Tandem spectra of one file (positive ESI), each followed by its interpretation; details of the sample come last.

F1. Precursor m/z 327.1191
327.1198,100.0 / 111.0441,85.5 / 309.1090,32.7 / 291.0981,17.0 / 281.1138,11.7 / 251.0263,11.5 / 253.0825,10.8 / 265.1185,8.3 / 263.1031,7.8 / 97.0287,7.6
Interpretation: C14H19N2O7+; most likely C14H18N2O7 as [M+H]+. No structure assigned. Eluted at 57 s.
Peak assignments: 327.1198 precursor; 309.1090 C14H17N2O6+ (loss of H2O); 291.0981 C14H15N2O5+ (loss of 2 H2O); 281.1138 C13H17N2O5+ (loss of CH2O2); 265.1185 C13H17N2O4+ (loss of CH2O3); 263.1031 C13H15N2O4+ (loss of CH2O2 + H2O); 253.0825 C11H13N2O5+ (loss of C3H6O2); 111.0441 C6H7O2+; 97.0287 C5H5O2+

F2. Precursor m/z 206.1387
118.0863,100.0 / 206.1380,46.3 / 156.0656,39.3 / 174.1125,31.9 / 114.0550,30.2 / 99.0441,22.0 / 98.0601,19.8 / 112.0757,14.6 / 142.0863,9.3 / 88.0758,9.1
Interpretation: Composition C9H20NO4+; not identified further. Eluted at 65 s.
Peak assignments: 206.1380 precursor; 174.1125 C8H16NO3+ (loss of CH4O); 142.0863 C7H12NO2+ (loss of C2H8O2); 118.0863 C5H12NO2+ (loss of C4H8O2); 112.0757 C6H10NO+ (loss of C3H10O3); 99.0441 C5H7O2+ (loss of C4H13NO2); 98.0601 C5H8NO+ (loss of C4H12O3); 88.0758 C4H10NO+ (loss of C5H10O3)

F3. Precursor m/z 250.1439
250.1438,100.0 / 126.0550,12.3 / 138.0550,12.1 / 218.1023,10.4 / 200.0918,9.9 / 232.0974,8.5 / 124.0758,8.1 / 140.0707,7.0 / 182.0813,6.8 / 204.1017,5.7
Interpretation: Composition C14H20NO3+; not identified further. Eluted at 66 s.
Peak assignments: 250.1438 precursor; 204.1017 C12H14NO2+ (loss of C2H6O); 182.0813 C9H12NO3+ (loss of C5H8); 140.0707 C7H10NO2+ (loss of C7H10O); 138.0550 C7H8NO2+ (loss of C7H12O); 126.0550 C6H8NO2+ (loss of C8H12O); 124.0758 C7H10NO+ (loss of C7H10O2)

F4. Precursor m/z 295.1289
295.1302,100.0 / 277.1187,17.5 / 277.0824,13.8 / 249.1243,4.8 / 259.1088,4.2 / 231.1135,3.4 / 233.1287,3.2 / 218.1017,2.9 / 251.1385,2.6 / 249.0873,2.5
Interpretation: Composition C14H19N2O5+; not identified further. Eluted at 70 s.
Peak assignments: 295.1302 precursor; 277.1187 C14H17N2O4+ (loss of H2O); 259.1088 C14H15N2O3+ (loss of 2 H2O); 251.1385 C13H19N2O3+ (loss of CO2); 249.1243 C13H17N2O3+ (loss of CH2O2); 249.0873 C12H13N2O4+ (loss of C2H6O); 233.1287 C13H17N2O2+ (loss of CH2O3); 231.1135 C13H15N2O2+ (loss of CH2O2 + H2O); 218.1017 C9H16NO5+ (loss of C5H3N)

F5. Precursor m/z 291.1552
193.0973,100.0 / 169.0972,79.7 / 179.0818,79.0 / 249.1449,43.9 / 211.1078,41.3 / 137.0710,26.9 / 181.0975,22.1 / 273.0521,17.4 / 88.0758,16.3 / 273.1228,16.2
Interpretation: C12H23N2O6+; most likely C12H22N2O6 as [M+H]+. No structure assigned. Eluted at 75 s.
Peak assignments: 249.1449 C10H21N2O5+ (loss of C2H2O); 211.1078 C10H15N2O3+ (loss of C2H8O3); 193.0973 C10H13N2O2+ (loss of C2H10O4); 181.0975 C9H13N2O2+ (loss of C3H10O4); 179.0818 C9H11N2O2+ (loss of C3H12O4); 169.0972 C8H13N2O2+ (loss of C4H10O4); 137.0710 C7H9N2O+ (loss of C5H14O5); 88.0758 C4H10NO+

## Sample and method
Source given for the study: environmental samples
MS platform: Q Exactive
Run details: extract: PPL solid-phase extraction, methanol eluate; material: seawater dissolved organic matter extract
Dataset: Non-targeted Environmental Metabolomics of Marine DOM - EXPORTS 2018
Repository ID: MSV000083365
